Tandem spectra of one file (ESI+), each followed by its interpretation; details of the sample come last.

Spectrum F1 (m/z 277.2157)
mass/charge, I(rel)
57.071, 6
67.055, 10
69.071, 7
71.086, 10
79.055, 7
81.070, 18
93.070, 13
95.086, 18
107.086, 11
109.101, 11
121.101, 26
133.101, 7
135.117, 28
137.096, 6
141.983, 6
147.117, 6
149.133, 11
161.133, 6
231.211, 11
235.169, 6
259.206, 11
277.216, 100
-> Composition C18H29O2+; not identified further. Estimated probability 1.00. Elutes at 15.1 min.
Peak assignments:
  57.071 C4H9+
  67.055 C5H7+
  69.071 C5H9+
  71.086 C5H11+
  79.055 C6H7+
  81.070 C6H9+
  93.070 C7H9+
  95.086 C7H11+
  107.086 C8H11+
  109.101 C8H13+
  121.101 C9H13+
  133.101 C10H13+
  135.117 C10H15+
  137.096 C9H13O+
  147.117 C11H15+
  149.133 C11H17+
  161.133 C12H17+
  231.211 C17H27+
  235.169 C15H23O2+
  259.206 C18H27O+
  277.216 C18H29O2+ precursor

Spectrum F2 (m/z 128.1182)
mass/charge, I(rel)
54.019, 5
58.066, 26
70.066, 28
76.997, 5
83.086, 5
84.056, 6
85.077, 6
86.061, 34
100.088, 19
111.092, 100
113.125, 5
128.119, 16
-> Composition C6H14N3+; not identified further. Estimated probability 1.00. Elutes at 15.1 min.
Chance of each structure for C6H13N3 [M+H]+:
  10% 3-(3-aminopropylamino)propanenitrile, N#CCCNCCCN
  6% (2-methyl-1,4,5,6-tetrahydropyrimidin-6-yl)methanamine, CC1=NCCC(CN)N1
  84% not listed
Peak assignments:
  58.066 C3H8N+
  70.066 C4H8N+
  84.056 C3H6N3+
  85.077 C4H9N2+
  100.088 C4H10N3+
  111.092 C6H11N2+
  128.119 C6H14N3+ precursor

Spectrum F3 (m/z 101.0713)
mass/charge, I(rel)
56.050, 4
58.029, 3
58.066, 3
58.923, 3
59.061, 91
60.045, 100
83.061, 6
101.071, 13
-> Composition C4H9N2O+; not identified further. Estimated probability 0.95. Elutes at 15.2 min.
Peak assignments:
  56.050 C3H6N+
  59.061 C2H7N2+
  60.045 C2H6NO+
  83.061 C4H7N2+
  101.071 C4H9N2O+ precursor

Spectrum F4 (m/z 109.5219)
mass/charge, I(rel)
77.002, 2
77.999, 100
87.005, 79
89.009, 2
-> Unknown. Elutes at 15.2 min.

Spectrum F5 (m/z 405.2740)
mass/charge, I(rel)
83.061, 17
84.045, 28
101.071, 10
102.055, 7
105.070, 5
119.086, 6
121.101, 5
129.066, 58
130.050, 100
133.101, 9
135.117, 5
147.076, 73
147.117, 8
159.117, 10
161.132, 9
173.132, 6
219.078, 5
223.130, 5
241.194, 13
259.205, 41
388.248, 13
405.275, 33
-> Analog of FA 20:3 amide of glutamine; mass difference -30.0470, -C2H6. That gives C23H36N2O4 ([M+H]+). Treat the relationship as a lead only. Elutes at 15.2 min.
Peak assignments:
  83.061 C4H7N2+
  84.045 C4H6NO+
  101.071 C4H9N2O+
  102.055 C4H8NO2+
  105.070 C8H9+
  119.086 C9H11+
  121.101 C9H13+
  129.066 C5H9N2O2+
  130.050 C5H8NO3+
  133.101 C10H13+
  135.117 C10H15+
  147.076 C5H11N2O3+
  147.117 C11H15+
  159.117 C12H15+
  161.132 C12H17+
  173.132 C13H17+
  259.205 C18H27O+
  405.275 C23H37N2O4+ precursor

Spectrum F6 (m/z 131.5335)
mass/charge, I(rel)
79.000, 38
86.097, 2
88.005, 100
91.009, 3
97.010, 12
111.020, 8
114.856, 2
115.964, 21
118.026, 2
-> Unassigned. Elutes at 15.2 min.

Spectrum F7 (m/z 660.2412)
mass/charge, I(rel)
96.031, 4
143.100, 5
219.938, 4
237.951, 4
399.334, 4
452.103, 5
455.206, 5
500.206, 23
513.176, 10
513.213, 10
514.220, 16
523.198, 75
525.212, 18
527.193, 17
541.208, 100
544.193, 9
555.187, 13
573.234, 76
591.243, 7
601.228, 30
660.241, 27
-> No confident match or formula. Elutes at 15.2 min.

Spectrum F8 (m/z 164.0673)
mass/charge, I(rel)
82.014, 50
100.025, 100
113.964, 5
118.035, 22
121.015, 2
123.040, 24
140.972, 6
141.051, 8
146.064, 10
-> No confident match or formula. Elutes at 15.3 min.

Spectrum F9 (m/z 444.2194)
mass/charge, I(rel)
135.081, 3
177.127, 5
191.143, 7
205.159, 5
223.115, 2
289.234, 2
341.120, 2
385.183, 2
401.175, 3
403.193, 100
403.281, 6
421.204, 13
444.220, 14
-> Unassigned. Elutes at 15.3 min.

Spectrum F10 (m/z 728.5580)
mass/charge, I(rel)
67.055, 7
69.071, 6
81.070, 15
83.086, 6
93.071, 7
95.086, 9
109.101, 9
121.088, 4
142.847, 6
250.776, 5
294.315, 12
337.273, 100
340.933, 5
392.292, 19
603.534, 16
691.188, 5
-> Composition C41H79NO7P+; not identified further. Estimated probability 0.99. Elutes at 15.3 min.
Peak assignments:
  67.055 C5H7+
  69.071 C5H9+
  81.070 C6H9+
  83.086 C6H11+
  93.071 C7H9+
  95.086 C7H11+
  109.101 C8H13+
  294.315 C20H40N+
  337.273 C21H37O3+
  392.292 C20H43NO4P+

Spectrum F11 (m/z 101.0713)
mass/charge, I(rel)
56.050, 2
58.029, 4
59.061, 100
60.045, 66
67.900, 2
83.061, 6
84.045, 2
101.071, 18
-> Composition C4H9N2O+; not identified further. Estimated probability 0.95. Elutes at 15.4 min.
Peak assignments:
  59.061 C2H7N2+
  60.045 C2H6NO+
  83.061 C4H7N2+
  101.071 C4H9N2O+ precursor

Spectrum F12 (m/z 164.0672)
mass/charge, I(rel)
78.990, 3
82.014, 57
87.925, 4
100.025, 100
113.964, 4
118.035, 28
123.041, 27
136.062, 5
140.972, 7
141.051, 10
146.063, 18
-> Not annotated. Elutes at 15.4 min.

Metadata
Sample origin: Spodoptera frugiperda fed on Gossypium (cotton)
Acquired on: Q Exactive
Preparation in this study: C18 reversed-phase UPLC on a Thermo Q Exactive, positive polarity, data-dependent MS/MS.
Sample: material: larval midgut content; method: C18 reversed phase UPLC, positive mode, Q Exactive
Study: Massive Cotton pos gutcontent faeces
MassIVE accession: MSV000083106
